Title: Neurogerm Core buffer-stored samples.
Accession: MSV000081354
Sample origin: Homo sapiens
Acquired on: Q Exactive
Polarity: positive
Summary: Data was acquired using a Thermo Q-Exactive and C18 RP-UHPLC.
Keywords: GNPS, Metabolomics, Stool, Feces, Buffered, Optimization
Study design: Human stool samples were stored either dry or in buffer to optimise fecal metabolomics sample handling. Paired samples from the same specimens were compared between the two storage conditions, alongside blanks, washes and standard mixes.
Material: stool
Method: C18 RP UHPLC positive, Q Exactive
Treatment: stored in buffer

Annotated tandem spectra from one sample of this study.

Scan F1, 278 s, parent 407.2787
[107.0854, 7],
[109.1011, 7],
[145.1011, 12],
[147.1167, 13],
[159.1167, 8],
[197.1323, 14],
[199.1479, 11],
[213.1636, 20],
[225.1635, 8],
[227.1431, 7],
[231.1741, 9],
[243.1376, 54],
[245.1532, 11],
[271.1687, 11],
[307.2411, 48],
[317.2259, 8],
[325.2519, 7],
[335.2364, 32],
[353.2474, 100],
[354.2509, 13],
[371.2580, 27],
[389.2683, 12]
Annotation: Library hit: 3-alpha-7-beta-12-keto; C24H38O5; [M+H]+; CC(CCC(=O)O)C1CCC2C3C(O)CC4CC(O)CCC4(C)C3CC(=O)C12C.
Peaks: 389.2683 C24H37O4+; 371.2580 C24H35O3+; 353.2474 C24H33O2+; 335.2364 C24H31O+; 325.2519 C23H33O+; 317.2259 C24H29+; 307.2411 C23H31+; 245.1532 C16H21O2+; 231.1741 C16H23O+; 213.1636 C16H21+; 199.1479 C15H19+; 197.1323 C15H17+; 159.1167 C12H15+; 147.1167 C11H15+; 145.1011 C11H13+; 109.1011 C8H13+; 107.0854 C8H11+

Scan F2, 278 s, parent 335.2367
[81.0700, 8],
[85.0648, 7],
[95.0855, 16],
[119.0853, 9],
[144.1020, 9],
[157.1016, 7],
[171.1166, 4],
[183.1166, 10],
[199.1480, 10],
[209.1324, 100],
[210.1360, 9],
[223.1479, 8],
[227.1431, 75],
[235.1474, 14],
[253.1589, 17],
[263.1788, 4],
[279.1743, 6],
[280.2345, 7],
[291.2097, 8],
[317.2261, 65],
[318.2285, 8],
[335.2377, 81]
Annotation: Best ion formula, uncertain: C24H31O+. May be an in-source fragment. Estimated probability 0.85. May be an in-source fragment of F1.
Peaks: 335.2377 C24H31O+ (precursor); 317.2261 C24H29+; 291.2097 C22H27+; 279.1743 C20H23O+; 253.1589 C18H21O+; 235.1474 C18H19+; 227.1431 C16H19O+; 223.1479 C17H19+; 209.1324 C16H17+; 199.1480 C15H19+; 183.1166 C14H15+; 157.1016 C12H13+; 119.0853 C9H11+; 95.0855 C7H11+; 85.0648 C5H9O+; 81.0700 C6H9+

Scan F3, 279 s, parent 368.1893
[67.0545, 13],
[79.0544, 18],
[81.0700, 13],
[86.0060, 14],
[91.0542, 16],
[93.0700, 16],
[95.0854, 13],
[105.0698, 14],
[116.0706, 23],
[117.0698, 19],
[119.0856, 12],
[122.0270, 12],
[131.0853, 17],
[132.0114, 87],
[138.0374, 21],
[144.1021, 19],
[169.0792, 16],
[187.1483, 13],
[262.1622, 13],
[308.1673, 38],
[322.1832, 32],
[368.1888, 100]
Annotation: Likely formula C19H29NO4S ([M+H]+, ion C19H30NO4S+). Estimated probability 0.88.
Peaks: 368.1888 C19H30NO4S+ (precursor); 322.1832 C18H28NO2S+; 308.1673 C17H26NO2S+; 262.1622 C16H24NS+; 187.1483 C14H19+; 144.1021 C7H14NO2+; 138.0374 C7H8NS+; 132.0114 C4H6NO2S+; 131.0853 C10H11+; 122.0270 C3H8NO2S+; 119.0856 C9H11+; 117.0698 C9H9+; 116.0706 C5H10NO2+; 105.0698 C8H9+; 95.0854 C7H11+; 93.0700 C7H9+; 91.0542 C7H7+; 86.0060 C3H4NS+; 81.0700 C6H9+; 79.0544 C6H7+; 67.0545 C5H7+

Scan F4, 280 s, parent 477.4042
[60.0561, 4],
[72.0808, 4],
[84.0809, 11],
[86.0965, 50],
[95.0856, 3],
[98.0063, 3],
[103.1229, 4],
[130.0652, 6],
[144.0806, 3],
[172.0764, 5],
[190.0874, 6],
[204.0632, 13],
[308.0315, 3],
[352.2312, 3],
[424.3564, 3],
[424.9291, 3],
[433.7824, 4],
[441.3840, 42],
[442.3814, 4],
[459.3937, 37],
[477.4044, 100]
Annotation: Likely formula C29H52N2O3 ([M+H]+, ion C29H53N2O3+). Likely class: Steroids and steroid derivatives. Estimated probability 0.89.
Peaks: 477.4044 C29H53N2O3+ (precursor); 459.3937 C29H51N2O2+; 441.3840 C29H49N2O+; 424.3564 C29H46NO+; 172.0764 C11H10NO+; 144.0806 C10H10N+; 130.0652 C9H8N+; 103.1229 C5H15N2+; 95.0856 C7H11+; 86.0965 C5H12N+; 84.0809 C5H10N+; 72.0808 C4H10N+
Possible structures for C29H52N2O3 [M+H]+ (probability): 0.10 CC(CCC(=O)NCCCCCN)C1CCC2C3CC(O)C4CC(O)CCC4(C)C3CCC12C (in silico); 0.05 CC(CCC(=O)NCCCN(C)C)C1CCC2C3CCC4CC(O)CCC4(C)C3CC(O)C12C; 0.85 not listed

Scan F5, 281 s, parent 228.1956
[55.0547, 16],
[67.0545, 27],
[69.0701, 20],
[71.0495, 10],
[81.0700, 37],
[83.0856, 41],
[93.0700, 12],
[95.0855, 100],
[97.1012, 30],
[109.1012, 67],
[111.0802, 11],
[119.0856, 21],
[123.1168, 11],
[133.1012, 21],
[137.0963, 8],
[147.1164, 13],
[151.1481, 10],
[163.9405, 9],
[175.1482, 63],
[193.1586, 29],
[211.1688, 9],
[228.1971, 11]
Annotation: Ion formula C13H26NO2+; adduct and structure open. Likely class: Fatty Acyls. Estimated probability 1.00.
Peaks: 228.1971 C13H26NO2+ (precursor); 211.1688 C13H23O2+; 193.1586 C13H21O+; 175.1482 C13H19+; 151.1481 C11H19+; 147.1164 C11H15+; 133.1012 C10H13+; 123.1168 C9H15+; 119.0856 C9H11+; 111.0802 C7H11O+; 109.1012 C8H13+; 97.1012 C7H13+; 95.0855 C7H11+; 93.0700 C7H9+; 83.0856 C6H11+; 81.0700 C6H9+; 71.0495 C4H7O+; 69.0701 C5H9+; 67.0545 C5H7+; 55.0547 C4H7+

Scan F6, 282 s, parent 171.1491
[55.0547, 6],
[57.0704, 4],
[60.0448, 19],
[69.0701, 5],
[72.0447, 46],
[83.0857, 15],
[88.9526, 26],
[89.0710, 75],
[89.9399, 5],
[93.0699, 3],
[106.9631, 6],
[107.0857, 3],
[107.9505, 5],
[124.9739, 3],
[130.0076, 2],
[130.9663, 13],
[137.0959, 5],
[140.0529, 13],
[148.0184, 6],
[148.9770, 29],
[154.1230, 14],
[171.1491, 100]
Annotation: Ion formula C9H19N2O+; adduct and structure open. Estimated probability 0.96.
Peaks: 171.1491 C9H19N2O+ (precursor); 154.1230 C9H16NO+; 89.0710 C3H9N2O+; 83.0857 C6H11+; 72.0447 C3H6NO+; 69.0701 C5H9+; 60.0448 C2H6NO+; 57.0704 C4H9+; 55.0547 C4H7+
Possible structures for C9H18N2O [M+H]+ (probability): 0.37 3-Cyclohexyl-1,1-dimethylurea, CN(C)C(=O)NC1CCCCC1; 0.63 not listed

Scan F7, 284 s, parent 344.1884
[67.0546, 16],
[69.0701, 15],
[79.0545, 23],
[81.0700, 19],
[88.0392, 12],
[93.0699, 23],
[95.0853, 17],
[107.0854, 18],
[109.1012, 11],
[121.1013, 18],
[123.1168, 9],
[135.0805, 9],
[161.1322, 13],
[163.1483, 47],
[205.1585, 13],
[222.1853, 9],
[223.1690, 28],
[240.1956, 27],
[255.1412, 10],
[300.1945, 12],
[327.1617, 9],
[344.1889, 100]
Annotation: Best ion formula, uncertain: C17H30NO4S+. Estimated probability 0.63.
Peaks: 344.1889 C17H30NO4S+ (precursor); 327.1617 C17H27O4S+; 255.1412 C14H23O2S+; 240.1956 C14H26NO2+; 223.1690 C14H23O2+; 222.1853 C14H24NO+; 205.1585 C14H21O+; 163.1483 C12H19+; 161.1322 C12H17+; 135.0805 C9H11O+; 123.1168 C9H15+; 121.1013 C9H13+; 109.1012 C8H13+; 107.0854 C8H11+; 95.0853 C7H11+; 93.0699 C7H9+; 88.0392 C3H6NO2+; 81.0700 C6H9+; 79.0545 C6H7+; 69.0701 C5H9+; 67.0546 C5H7+

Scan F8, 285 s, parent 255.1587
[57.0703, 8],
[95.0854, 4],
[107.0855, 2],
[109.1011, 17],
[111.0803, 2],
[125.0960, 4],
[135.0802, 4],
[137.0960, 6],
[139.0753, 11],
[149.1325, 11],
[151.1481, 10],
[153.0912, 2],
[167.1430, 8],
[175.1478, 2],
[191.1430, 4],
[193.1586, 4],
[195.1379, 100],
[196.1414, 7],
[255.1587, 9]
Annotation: Ion formula C14H23O4+; adduct and structure open. Estimated probability 0.99.
Peaks: 255.1587 C14H23O4+ (precursor); 195.1379 C12H19O2+; 191.1430 C13H19O+; 167.1430 C11H19O+; 151.1481 C11H19+; 149.1325 C11H17+; 139.0753 C8H11O2+; 137.0960 C9H13O+; 125.0960 C8H13O+; 109.1011 C8H13+; 95.0854 C7H11+; 57.0703 C4H9+

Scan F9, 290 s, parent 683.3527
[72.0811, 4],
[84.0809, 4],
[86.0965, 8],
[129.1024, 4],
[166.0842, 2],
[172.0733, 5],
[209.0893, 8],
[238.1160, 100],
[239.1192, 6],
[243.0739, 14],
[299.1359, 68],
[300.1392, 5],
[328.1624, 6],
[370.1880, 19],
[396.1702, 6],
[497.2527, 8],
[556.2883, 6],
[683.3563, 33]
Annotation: Unknown.

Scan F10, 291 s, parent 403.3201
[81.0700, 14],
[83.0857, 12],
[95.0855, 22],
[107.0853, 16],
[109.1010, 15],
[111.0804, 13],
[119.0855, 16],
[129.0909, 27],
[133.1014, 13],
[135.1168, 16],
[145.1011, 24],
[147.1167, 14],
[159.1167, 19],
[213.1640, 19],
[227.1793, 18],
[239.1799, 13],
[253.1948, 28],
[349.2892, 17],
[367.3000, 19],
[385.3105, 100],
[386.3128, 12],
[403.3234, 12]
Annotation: Ion formula C26H43O3+; adduct and structure open. Estimated probability 1.00.
Peaks: 403.3234 C26H43O3+ (precursor); 385.3105 C26H41O2+; 367.3000 C26H39O+; 349.2892 C26H37+; 227.1793 C17H23+; 213.1640 C16H21+; 159.1167 C12H15+; 147.1167 C11H15+; 145.1011 C11H13+; 135.1168 C10H15+; 133.1014 C10H13+; 129.0909 C7H13O2+; 119.0855 C9H11+; 111.0804 C7H11O+; 109.1010 C8H13+; 107.0853 C8H11+; 95.0855 C7H11+; 83.0857 C6H11+; 81.0700 C6H9+

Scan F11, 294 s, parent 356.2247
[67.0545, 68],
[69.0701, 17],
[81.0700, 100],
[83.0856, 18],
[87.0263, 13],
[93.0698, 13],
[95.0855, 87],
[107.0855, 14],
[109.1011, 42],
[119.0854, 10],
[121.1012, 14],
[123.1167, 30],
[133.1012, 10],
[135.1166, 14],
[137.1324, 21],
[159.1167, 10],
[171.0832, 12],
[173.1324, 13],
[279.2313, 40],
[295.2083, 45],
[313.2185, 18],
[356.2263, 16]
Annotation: Ion formula C19H34NO3S+; adduct and structure open. Estimated probability 0.97.
Peaks: 356.2263 C19H34NO3S+ (precursor); 313.2185 C18H33O2S+; 295.2083 C18H31OS+; 279.2313 C18H31O2+; 173.1324 C13H17+; 171.0832 C9H15OS+; 159.1167 C12H15+; 137.1324 C10H17+; 135.1166 C10H15+; 133.1012 C10H13+; 123.1167 C9H15+; 121.1012 C9H13+; 119.0854 C9H11+; 109.1011 C8H13+; 107.0855 C8H11+; 95.0855 C7H11+; 93.0698 C7H9+; 87.0263 C4H7S+; 83.0856 C6H11+; 81.0700 C6H9+; 69.0701 C5H9+; 67.0545 C5H7+

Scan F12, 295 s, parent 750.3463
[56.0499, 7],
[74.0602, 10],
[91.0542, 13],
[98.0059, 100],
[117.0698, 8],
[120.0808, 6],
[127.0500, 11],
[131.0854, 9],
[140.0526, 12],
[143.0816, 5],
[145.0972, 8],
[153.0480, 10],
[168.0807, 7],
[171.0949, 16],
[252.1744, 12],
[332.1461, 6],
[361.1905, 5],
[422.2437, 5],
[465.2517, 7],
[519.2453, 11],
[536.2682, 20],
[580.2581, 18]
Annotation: Level 3: related to the [M+H]+ ion of Cobicistat, CC(C)c1nc(CN(C)C(=O)NC(CCN2CCOCC2)C(=O)NC(CCC(Cc2ccccc2)NC(=O)OCc2cncs2)Cc2ccccc2)cs1, with -C2H2 (-26.0157 Da). Likely C38H51N7O5S2, observed as [M+H]+. The link is tentative.
Peaks: 580.2581 C30H38N5O5S+; 171.0949 C8H15N2S+; 143.0816 C6H11N2O2+; 140.0526 C7H10NS+; 131.0854 C10H11+; 127.0500 C5H7N2O2+; 120.0808 C8H10N+; 117.0698 C9H9+; 98.0059 C4H4NS+; 91.0542 C7H7+; 74.0602 C3H8NO+; 56.0499 C3H6N+

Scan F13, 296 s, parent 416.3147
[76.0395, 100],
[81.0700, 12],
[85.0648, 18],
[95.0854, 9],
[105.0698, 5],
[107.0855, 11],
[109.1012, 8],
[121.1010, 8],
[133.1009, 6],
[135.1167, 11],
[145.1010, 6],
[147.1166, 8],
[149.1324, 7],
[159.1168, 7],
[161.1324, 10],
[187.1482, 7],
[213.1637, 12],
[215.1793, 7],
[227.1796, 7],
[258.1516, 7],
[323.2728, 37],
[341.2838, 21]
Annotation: Ion formula C26H42NO3+; adduct and structure open. Estimated probability 1.00.
Peaks: 341.2838 C24H37O+; 323.2728 C24H35+; 227.1796 C17H23+; 215.1793 C16H23+; 213.1637 C16H21+; 187.1482 C14H19+; 161.1324 C12H17+; 159.1168 C12H15+; 149.1324 C11H17+; 147.1166 C11H15+; 145.1010 C11H13+; 135.1167 C10H15+; 133.1009 C10H13+; 121.1010 C9H13+; 109.1012 C8H13+; 107.0855 C8H11+; 105.0698 C8H9+; 95.0854 C7H11+; 85.0648 C5H9O+; 81.0700 C6H9+; 76.0395 C2H6NO2+

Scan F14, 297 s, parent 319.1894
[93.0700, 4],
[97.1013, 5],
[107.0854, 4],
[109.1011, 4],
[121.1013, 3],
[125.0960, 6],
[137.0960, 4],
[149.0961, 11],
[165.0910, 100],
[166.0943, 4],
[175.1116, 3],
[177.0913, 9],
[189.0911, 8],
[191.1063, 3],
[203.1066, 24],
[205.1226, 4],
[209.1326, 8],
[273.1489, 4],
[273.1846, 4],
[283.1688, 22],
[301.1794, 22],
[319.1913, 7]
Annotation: Ion formula C19H27O4+; adduct and structure open. Estimated probability 1.00.
Peaks: 319.1913 C19H27O4+ (precursor); 301.1794 C19H25O3+; 283.1688 C19H23O2+; 273.1489 C17H21O3+; 209.1326 C16H17+; 205.1226 C13H17O2+; 203.1066 C13H15O2+; 189.0911 C12H13O2+; 177.0913 C11H13O2+; 165.0910 C10H13O2+; 149.0961 C10H13O+; 137.0960 C9H13O+; 125.0960 C8H13O+; 109.1011 C8H13+; 97.1013 C7H13+

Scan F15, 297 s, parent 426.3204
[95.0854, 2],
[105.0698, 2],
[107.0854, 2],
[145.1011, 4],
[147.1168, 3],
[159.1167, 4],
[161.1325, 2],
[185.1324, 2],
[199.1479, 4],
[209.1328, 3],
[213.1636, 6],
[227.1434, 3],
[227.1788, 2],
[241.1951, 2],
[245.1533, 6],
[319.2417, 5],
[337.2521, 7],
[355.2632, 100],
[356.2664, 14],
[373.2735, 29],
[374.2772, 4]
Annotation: [M+NH4]+, C24H40O5, CC(CCC(=O)O)C1CCC2C3C(O)CC4CC(O)CCC4(C)C3CC(O)C12C, cholic acid [level 2] Isomers are not excluded.
Peaks: 373.2735 C24H37O3+; 355.2632 C24H35O2+; 337.2521 C24H33O+; 227.1788 C17H23+; 227.1434 C16H19O+; 213.1636 C16H21+; 209.1328 C16H17+; 199.1479 C15H19+; 185.1324 C14H17+; 161.1325 C12H17+; 159.1167 C12H15+; 147.1168 C11H15+; 145.1011 C11H13+; 107.0854 C8H11+; 105.0698 C8H9+; 95.0854 C7H11+

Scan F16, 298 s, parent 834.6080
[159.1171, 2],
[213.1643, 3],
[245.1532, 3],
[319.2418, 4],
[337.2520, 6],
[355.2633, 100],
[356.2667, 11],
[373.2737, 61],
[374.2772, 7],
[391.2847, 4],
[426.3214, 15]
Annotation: Ion formula C48H84NO10+; adduct and structure open. Estimated probability 0.95.
Peaks: 426.3214 C24H44NO5+; 391.2847 C24H39O4+; 373.2737 C24H37O3+; 355.2633 C24H35O2+; 337.2520 C24H33O+

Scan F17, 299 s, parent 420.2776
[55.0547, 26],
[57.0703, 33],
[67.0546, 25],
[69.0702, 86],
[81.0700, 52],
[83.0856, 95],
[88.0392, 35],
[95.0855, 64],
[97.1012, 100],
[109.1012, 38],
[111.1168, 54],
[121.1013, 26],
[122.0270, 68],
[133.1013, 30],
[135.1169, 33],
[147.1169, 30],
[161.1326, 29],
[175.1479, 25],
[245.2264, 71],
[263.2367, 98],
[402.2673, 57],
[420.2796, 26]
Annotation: Likely formula C21H41NO5S ([M+H]+, ion C21H42NO5S+). Estimated probability 0.99.
Peaks: 420.2796 C21H42NO5S+ (precursor); 402.2673 C21H40NO4S+; 263.2367 C18H31O+; 245.2264 C18H29+; 175.1479 C13H19+; 161.1326 C12H17+; 147.1169 C11H15+; 135.1169 C10H15+; 133.1013 C10H13+; 122.0270 C3H8NO2S+; 121.1013 C9H13+; 111.1168 C8H15+; 109.1012 C8H13+; 97.1012 C7H13+; 95.0855 C7H11+; 88.0392 C3H6NO2+; 83.0856 C6H11+; 81.0700 C6H9+; 69.0702 C5H9+; 67.0546 C5H7+; 57.0703 C4H9+; 55.0547 C4H7+

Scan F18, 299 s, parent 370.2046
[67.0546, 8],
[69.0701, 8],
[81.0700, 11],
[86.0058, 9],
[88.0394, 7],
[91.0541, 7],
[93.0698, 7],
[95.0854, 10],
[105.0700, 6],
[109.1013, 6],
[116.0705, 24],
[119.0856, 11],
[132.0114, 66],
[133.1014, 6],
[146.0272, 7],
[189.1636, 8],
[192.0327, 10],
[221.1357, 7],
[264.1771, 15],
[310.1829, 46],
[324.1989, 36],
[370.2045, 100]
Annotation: Likely formula C19H31NO4S ([M+H]+, ion C19H32NO4S+). Estimated probability 0.88.
Peaks: 370.2045 C19H32NO4S+ (precursor); 324.1989 C18H30NO2S+; 310.1829 C17H28NO2S+; 264.1771 C16H26NS+; 192.0327 C6H10NO4S+; 189.1636 C14H21+; 146.0272 C5H8NO2S+; 133.1014 C10H13+; 132.0114 C4H6NO2S+; 119.0856 C9H11+; 116.0705 C5H10NO2+; 109.1013 C8H13+; 105.0700 C8H9+; 95.0854 C7H11+; 93.0698 C7H9+; 91.0541 C7H7+; 88.0394 C3H6NO2+; 86.0058 C3H4NS+; 81.0700 C6H9+; 69.0701 C5H9+; 67.0546 C5H7+

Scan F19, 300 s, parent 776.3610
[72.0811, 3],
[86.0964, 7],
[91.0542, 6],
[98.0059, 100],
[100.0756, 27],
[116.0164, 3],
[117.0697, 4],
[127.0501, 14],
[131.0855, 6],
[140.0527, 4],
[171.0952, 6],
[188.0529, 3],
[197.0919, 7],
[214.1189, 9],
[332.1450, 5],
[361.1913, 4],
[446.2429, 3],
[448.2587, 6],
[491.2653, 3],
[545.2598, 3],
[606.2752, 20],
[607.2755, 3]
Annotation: Neutral formula C40H53N7O5S2 ([M+H]+); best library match Cobicistat, SMILES CC(C)c1nc(CN(C)C(=O)NC(CCN2CCOCC2)C(=O)NC(CCC(Cc2ccccc2)NC(=O)OCc2cncs2)Cc2ccccc2)cs1.
Peaks: 214.1189 C9H16N3O3+; 197.0919 C9H13N2O3+; 171.0952 C8H15N2S+ from *N(C)Cc1csc(C(C)C)n1; 140.0527 C7H10NS+ from *Cc1csc(C(C)C)n1; 131.0855 C10H11+; 127.0501 C5H7N2O2+; 117.0697 C9H9+; 116.0164 C4H6NOS+ from *OCc1cncs1; 100.0756 C5H10NO+ methylene-morpholinium; 98.0059 C4H4NS+ from *Cc1cncs1; 91.0542 C7H7+ benzyl/tropylium

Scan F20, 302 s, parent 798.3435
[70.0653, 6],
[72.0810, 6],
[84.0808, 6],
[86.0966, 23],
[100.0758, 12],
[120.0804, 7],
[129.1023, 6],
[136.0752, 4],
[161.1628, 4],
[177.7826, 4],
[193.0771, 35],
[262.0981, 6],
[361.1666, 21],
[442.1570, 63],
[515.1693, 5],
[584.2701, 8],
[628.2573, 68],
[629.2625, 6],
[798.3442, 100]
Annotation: Best ion formula, uncertain: C40H53N7NaO5S2+. Estimated probability 0.61.
Peaks: 798.3442 C40H53N7NaO5S2+ (precursor); 193.0771 C8H14N2NaS+; 136.0752 C8H10NO+; 129.1023 C6H13N2O+; 120.0804 C8H10N+; 100.0758 C5H10NO+; 86.0966 C5H12N+; 84.0808 C5H10N+; 72.0810 C4H10N+; 70.0653 C4H8N+
Possible structures for C40H53N7O5S2 [M+Na]+ (probability): 0.25 Cobicistat, CC(C)c1nc(CN(C)C(=O)NC(CCN2CCOCC2)C(=O)NC(CCC(Cc2ccccc2)NC(=O)OCc2cncs2)Cc2ccccc2)cs1; 0.75 not listed

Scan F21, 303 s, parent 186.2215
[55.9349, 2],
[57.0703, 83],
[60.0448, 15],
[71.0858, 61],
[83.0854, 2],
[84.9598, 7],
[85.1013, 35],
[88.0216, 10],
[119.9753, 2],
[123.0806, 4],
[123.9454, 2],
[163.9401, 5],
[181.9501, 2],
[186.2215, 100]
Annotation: Ion formula C12H28N+; adduct and structure open. Estimated probability 1.00.
Peaks: 186.2215 C12H28N+ (precursor); 85.1013 C6H13+; 71.0858 C5H11+; 57.0703 C4H9+

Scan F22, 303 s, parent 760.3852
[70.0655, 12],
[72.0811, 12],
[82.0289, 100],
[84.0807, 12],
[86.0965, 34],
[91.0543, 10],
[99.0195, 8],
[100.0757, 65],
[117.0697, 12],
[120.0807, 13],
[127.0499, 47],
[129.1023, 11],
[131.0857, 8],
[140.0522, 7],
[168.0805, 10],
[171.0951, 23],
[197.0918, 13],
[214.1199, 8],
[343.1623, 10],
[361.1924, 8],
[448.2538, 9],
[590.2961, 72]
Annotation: Likely formula C40H53N7O6S ([M+H]+, ion C40H54N7O6S+). Estimated probability 0.91.
Peaks: 361.1924 C23H25N2O2+; 343.1623 C14H23N4O6+; 197.0918 C9H13N2O3+; 171.0951 C8H15N2S+; 140.0522 C7H10NS+; 131.0857 C10H11+; 129.1023 C6H13N2O+; 127.0499 C5H7N2O2+; 120.0807 C8H10N+; 117.0697 C9H9+; 100.0757 C5H10NO+; 99.0195 C3H3N2O2+; 91.0543 C7H7+; 86.0965 C5H12N+; 84.0807 C5H10N+; 82.0289 C4H4NO+; 72.0811 C4H10N+; 70.0655 C4H8N+
Possible structures for C40H53N7O6S [M+H]+ (probability): 0.14 CC(C)c1nc(CN(C)C(=O)NC(CCN2CCOCC2)C(=O)NC(CCC(Cc2ccccc2)NC(=O)OCc2cnco2)Cc2ccccc2)cs1 (in silico); 0.86 not listed

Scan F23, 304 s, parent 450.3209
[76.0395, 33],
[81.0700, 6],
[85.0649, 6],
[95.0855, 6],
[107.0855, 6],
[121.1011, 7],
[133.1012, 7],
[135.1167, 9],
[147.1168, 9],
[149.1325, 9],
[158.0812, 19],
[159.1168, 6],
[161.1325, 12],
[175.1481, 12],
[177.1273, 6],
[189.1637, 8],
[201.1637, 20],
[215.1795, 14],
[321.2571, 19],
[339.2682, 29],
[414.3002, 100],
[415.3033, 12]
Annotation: [M+H]+ of Glycoursodeoxycholic acid (C26H43NO5); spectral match. C1(C(C)CCC(=O)NCC(=O)O)CCC2C3C(O)CC4CC(O)CCC4(C)C3CCC12C Could also be glycodeoxycholic acid (CC(CCC(=O)NCC(=O)O)C1CCC2C3CCC4CC(O)CCC4(C)C3CC(O)C12C).
Peaks: 414.3002 C26H40NO3+; 339.2682 C24H35O+; 321.2571 C24H33+; 215.1795 C16H23+; 201.1637 C15H21+; 189.1637 C14H21+; 177.1273 C12H17O+; 175.1481 C13H19+; 161.1325 C12H17+; 159.1168 C12H15+; 158.0812 C7H12NO3+; 149.1325 C11H17+; 147.1168 C11H15+; 135.1167 C10H15+; 133.1012 C10H13+; 121.1011 C9H13+; 107.0855 C8H11+; 95.0855 C7H11+; 85.0649 C5H9O+; 81.0700 C6H9+; 76.0395 C2H6NO2+

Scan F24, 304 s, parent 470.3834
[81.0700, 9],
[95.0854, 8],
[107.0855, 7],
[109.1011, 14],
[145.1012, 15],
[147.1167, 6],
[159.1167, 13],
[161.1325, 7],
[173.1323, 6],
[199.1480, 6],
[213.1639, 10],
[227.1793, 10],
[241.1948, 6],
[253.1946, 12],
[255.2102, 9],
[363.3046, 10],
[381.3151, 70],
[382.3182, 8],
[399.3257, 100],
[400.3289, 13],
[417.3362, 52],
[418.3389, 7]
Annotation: Likely formula C27H48O5 ([M+NH4]+, ion C27H52NO5+). Estimated probability 0.99.
Peaks: 417.3362 C27H45O3+; 399.3257 C27H43O2+; 381.3151 C27H41O+; 255.2102 C19H27+; 253.1946 C19H25+; 241.1948 C18H25+; 227.1793 C17H23+; 213.1639 C16H21+; 199.1480 C15H19+; 173.1323 C13H17+; 161.1325 C12H17+; 159.1167 C12H15+; 147.1167 C11H15+; 145.1012 C11H13+; 109.1011 C8H13+; 107.0855 C8H11+; 95.0854 C7H11+; 81.0700 C6H9+
Possible structures for C27H48O5 [M+NH4]+ (probability): 0.14 5beta-Bufol, CC(CCCC(C)(O)CO)C1CCC2C3C(O)CC4CC(O)CCC4(C)C3CC(O)C12C; 0.08 5b-Cholestane-3a,7a,12a,24,25-pentol, CC(CCC(O)C(C)(C)O)C1CCC2C3C(O)CC4CC(O)CCC4(C)C3CC(O)C12C; 0.05 5b-Cholestane-3a,7a,12a,23R,25-pentol, CC(CC(O)CC(C)(C)O)C1CCC2C3C(O)CC4CC(O)CCC4(C)C3CC(O)C12C; 0.04 5beta-cholestane-3alpha,7alpha,12alpha,24,26-pentol, CC(CO)C(O)CCC(C)C1CCC2C3C(O)CC4CC(O)CCC4(C)C3CC(O)C12C; 0.69 not listed

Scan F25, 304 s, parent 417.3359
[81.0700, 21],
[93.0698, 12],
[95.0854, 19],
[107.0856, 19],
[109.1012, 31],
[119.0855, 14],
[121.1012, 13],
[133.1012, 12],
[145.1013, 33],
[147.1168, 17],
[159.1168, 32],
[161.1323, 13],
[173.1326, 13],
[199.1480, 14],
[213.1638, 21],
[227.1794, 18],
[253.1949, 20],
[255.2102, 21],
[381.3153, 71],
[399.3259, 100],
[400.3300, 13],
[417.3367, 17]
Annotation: Ion formula C27H45O3+; adduct and structure open. Estimated probability 1.00.
Peaks: 417.3367 C27H45O3+ (precursor); 399.3259 C27H43O2+; 381.3153 C27H41O+; 255.2102 C19H27+; 227.1794 C17H23+; 213.1638 C16H21+; 199.1480 C15H19+; 173.1326 C13H17+; 161.1323 C12H17+; 159.1168 C12H15+; 147.1168 C11H15+; 145.1013 C11H13+; 133.1012 C10H13+; 121.1012 C9H13+; 119.0855 C9H11+; 109.1012 C8H13+; 107.0856 C8H11+; 95.0854 C7H11+; 93.0698 C7H9+; 81.0700 C6H9+
